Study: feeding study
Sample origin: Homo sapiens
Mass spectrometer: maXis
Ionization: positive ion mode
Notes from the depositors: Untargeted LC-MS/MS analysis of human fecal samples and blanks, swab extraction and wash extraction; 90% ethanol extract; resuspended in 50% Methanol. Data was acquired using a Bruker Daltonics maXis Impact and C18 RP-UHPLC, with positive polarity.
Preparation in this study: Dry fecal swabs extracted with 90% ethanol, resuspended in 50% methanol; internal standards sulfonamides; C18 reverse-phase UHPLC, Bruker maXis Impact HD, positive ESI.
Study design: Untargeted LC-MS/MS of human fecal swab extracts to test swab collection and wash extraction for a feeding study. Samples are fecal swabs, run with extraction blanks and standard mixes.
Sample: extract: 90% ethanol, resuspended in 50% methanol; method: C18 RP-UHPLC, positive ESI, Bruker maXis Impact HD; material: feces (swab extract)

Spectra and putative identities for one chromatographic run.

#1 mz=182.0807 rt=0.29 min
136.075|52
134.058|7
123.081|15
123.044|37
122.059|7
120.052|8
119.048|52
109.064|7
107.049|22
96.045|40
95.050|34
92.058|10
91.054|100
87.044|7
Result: Formula C9H11NO3, ion [M+H]+. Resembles Tyrosine (NC(Cc1ccc(O)cc1)C(=O)O) but not peak for peak; possibly an isomer.
Peak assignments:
- 136.075 C8H10NO+ (loss of CH2O2)
- 119.048 C8H7O+ (loss of CH5NO2)
- 109.064 C7H9O+ (loss of C2H3NO2)
- 107.049 C7H7O+ (loss of C2H5NO2)
- 95.050 C6H7O+ (loss of C3H5NO2)
- 91.054 C7H7+ (loss of C2H5NO3)

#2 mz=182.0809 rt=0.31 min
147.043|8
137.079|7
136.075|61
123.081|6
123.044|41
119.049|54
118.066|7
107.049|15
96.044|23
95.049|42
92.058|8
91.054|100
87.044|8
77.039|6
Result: Level 3: C9H11NO3 | [M+H]+ | Tyrosine or isomer | NC(Cc1ccc(O)cc1)C(=O)O. Class: Organic acids and derivatives > Carboxylic acids and derivatives.
Peak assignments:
- 147.043 C9H7O2+ (loss of H2O + NH3)
- 136.075 C8H10NO+ (loss of CH2O2)
- 119.049 C8H7O+ (loss of CH5NO2)
- 118.066 C8H8N+ (loss of CH2O2 + H2O)
- 107.049 C7H7O+ (loss of C2H5NO2)
- 95.049 C6H7O+ (loss of C3H5NO2)
- 91.054 C7H7+ (loss of C2H5NO3)
- 77.039 C6H5+

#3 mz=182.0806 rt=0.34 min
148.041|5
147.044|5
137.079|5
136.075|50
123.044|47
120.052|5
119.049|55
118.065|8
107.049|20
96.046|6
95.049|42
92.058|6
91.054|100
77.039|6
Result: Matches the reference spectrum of Tyrosine. Formula C9H11NO3, ion [M+H]+, structure NC(Cc1ccc(O)cc1)C(=O)O.
Peak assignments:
- 147.044 C9H7O2+ (loss of H2O + NH3)
- 136.075 C8H10NO+ tyrosine immonium
- 119.049 C8H7O+ (loss of CH5NO2)
- 118.065 C8H8N+ (loss of CH2O2 + H2O)
- 107.049 C7H7O+ hydroxybenzyl
- 95.049 C6H7O+ (*c1ccc(O)cc1)
- 91.054 C7H7+ benzyl/tropylium
- 77.039 C6H5+ phenyl

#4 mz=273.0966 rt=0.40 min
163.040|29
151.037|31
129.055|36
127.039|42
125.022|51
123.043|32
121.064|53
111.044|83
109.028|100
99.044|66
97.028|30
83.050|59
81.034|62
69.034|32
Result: The ion is C12H17O7+.
Peak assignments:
- 151.037 C8H7O3+
- 129.055 C6H9O3+
- 127.039 C6H7O3+
- 125.022 C6H5O3+
- 121.064 C8H9O+
- 111.044 C6H7O2+
- 109.028 C6H5O2+
- 99.044 C5H7O2+
- 97.028 C5H5O2+
- 83.050 C5H7O+
- 81.034 C5H5O+
- 69.034 C4H5O+

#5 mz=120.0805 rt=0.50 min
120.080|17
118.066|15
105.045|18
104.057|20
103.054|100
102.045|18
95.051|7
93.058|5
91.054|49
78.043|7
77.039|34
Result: The ion is C8H10N+.
Peak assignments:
- 120.080 C8H10N+ (precursor)
- 103.054 C8H7+ (loss of NH3)
- 91.054 C7H7+ (loss of CH3N)
- 77.039 C6H5+ (loss of C2H5N)
